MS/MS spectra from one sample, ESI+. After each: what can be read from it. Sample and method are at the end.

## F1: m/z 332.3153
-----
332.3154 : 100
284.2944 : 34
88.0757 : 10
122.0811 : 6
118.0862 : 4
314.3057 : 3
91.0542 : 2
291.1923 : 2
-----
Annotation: Ion formula probably C19H42NO3+. Estimated probability 0.87. RT 5.2 min.
Peak assignments: 88.0757 = C4H10NO+; 91.0542 = C7H7+; 118.0862 = C5H12NO2+; 122.0811 = C4H12NO3+; 284.2944 = C18H38NO+ (CH4O2 lost); 314.3057 = C19H40NO2+ (H2O lost); 332.3154 = C19H42NO3+ (precursor)
Candidates for C19H42NO3 [M]+, with the chance of each: CCCCCCCCCCCCCCC[N+](O)(CCO)CCO (in silico): 14%; not listed: 86%

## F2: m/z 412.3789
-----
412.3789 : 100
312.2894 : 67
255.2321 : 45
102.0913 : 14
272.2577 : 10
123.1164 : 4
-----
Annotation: Ion C25H50NO3+, likely [M+H]+ of C25H49NO3; structure open. Estimated probability 0.90. RT 5.3 min.
Peak assignments: 102.0913 = C5H12NO+; 123.1164 = C9H15+; 255.2321 = C16H31O2+; 272.2577 = C16H34NO2+; 312.2894 = C19H38NO2+; 412.3789 = C25H50NO3+ (precursor)
Candidates for C25H49NO3 [M+H]+, with the chance of each: CCCCCCCCCCCCCC(=O)OCCN1C(C)(C)CC(O)CC1(C)C (in silico): 18%; not listed: 82%

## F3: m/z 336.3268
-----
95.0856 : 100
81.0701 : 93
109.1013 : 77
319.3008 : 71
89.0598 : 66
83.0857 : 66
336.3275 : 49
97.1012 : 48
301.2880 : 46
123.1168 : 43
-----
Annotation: Ion C22H42NO+, likely [M+H]+ of C22H41NO; structure open. Estimated probability 0.94. RT 5.5 min.
Peak assignments: 81.0701 = C6H9+; 83.0857 = C6H11+; 95.0856 = C7H11+; 97.1012 = C7H13+; 109.1013 = C8H13+; 123.1168 = C9H15+; 301.2880 = C22H37+ (H2O + NH3 lost); 319.3008 = C22H39O+ (NH3 lost); 336.3275 = C22H42NO+ (precursor)

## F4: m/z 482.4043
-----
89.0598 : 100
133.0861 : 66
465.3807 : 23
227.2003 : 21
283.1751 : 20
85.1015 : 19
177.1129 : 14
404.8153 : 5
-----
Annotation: Ion C25H56NO7+, likely [M+NH4]+ of C25H52O7; structure open. Estimated probability 0.96. RT 5.6 min.
Peak assignments: 85.1015 = C6H13+; 227.2003 = C14H27O2+; 283.1751 = C12H27O7+; 465.3807 = C25H53O7+ (NH3 lost)
Candidates for C25H52O7 [M+NH4]+, with the chance of each: CCCCCCCCCCCCCOCCOCCOCCOCCOCCOCCO: 30%; CC(C)CCCCCCCCCCOCCOCCOCCOCCOCCOCCO: 9%; not listed: 61%

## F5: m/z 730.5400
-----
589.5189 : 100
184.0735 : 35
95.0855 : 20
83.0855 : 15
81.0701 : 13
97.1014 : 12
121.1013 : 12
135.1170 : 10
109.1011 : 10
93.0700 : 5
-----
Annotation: Composition C40H77NO8P+; not identified further. Estimated probability 1.00. RT 5.6 min.
Peak assignments: 81.0701 = C6H9+; 83.0855 = C6H11+; 93.0700 = C7H9+; 95.0855 = C7H11+; 97.1014 = C7H13+; 109.1011 = C8H13+; 121.1013 = C9H13+; 135.1170 = C10H15+; 184.0735 = C5H15NO4P+; 589.5189 = C38H69O4+

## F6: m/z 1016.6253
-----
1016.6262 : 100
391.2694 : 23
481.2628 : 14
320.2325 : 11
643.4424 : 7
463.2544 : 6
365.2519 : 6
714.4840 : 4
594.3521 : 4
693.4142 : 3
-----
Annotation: Ion C50H87N7NaO13+, likely [M+Na]+ of C50H87N7O13; structure open. Estimated probability 0.97. RT 5.6 min.
Peak assignments: 320.2325 = C18H30N3O2+; 1016.6262 = C50H87N7NaO13+ (precursor)
Candidates for C50H87N7O13 [M+Na]+, with the chance of each: CC(C)CCCCCCCC1CC(=O)NC(CCC(=O)O)C(=O)NC(CC(C)C)C(=O)NC(CC(C)C)C(=O)NC(C(C)C)C(=O)NC(CC(=O)O)C(=O)NC(CC(C)C)C(=O)NC(C(C)C)C(=O)O1: 43%; CCC(C)CCCCCCC1CC(=O)NC(CCC(=O)O)C(=O)NC(CC(C)C)C(=O)NC(CC(C)C)C(=O)NC(C(C)C)C(=O)NC(CC(=O)O)C(=O)NC(CC(C)C)C(=O)NC(C(C)C)C(=O)O1: 6%; not listed: 51%

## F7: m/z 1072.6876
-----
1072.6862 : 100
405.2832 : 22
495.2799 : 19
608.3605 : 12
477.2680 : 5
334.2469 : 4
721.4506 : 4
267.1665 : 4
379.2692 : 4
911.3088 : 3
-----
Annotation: Ion C54H95N7NaO13+, likely [M+Na]+ of C54H95N7O13; structure open. Estimated probability 0.94. RT 5.8 min.
Peak assignments: 267.1665 = C9H23N4O5+; 334.2469 = C17H33N3NaO2+; 1072.6862 = C54H95N7NaO13+ (precursor)

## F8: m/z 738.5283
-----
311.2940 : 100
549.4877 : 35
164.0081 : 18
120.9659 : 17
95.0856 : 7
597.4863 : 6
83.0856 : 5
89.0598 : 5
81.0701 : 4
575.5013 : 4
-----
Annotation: Lipid: PG 32:1 (C38H73O10P, [M+NH4]+). Only the total of carbons and double bonds is known. RT 5.9 min.
Peak assignments: 81.0701 = C6H9+; 83.0856 = C6H11+; 95.0856 = C7H11+; 311.2940 = C20H39O2+; 549.4877 = C35H65O4+; 575.5013 = C37H67O4+; 597.4863 = C32H70O7P+

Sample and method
The study covers: Pseudomonas, Bacillus
Acquired on: Q Exactive
Sample metadata: time: 24 h; medium: LB agar
Project: Pseud Bac timecourse 2
